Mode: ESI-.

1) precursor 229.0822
[{113.0708, 100} "C5H9N2O-"|{78.9593, 38}|{115.0049, 21}|{114.0560, 18} "C5H8NO2-"|{88.0389, 17}|{71.0118, 7}|{185.0937, 6} "C8H13N2O3- (loss of CO2)"|{44.0132, 5} "CH2NO-"|{41.9972, 3}|{96.9721, 3}]
Annotation: Composition C9H13N2O5-; not identified further. (p = 1.00). RT 7.2 min.

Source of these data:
Source: Homo sapiens
Acquired on: ABI Sciex 6600 TripleTOF
Sample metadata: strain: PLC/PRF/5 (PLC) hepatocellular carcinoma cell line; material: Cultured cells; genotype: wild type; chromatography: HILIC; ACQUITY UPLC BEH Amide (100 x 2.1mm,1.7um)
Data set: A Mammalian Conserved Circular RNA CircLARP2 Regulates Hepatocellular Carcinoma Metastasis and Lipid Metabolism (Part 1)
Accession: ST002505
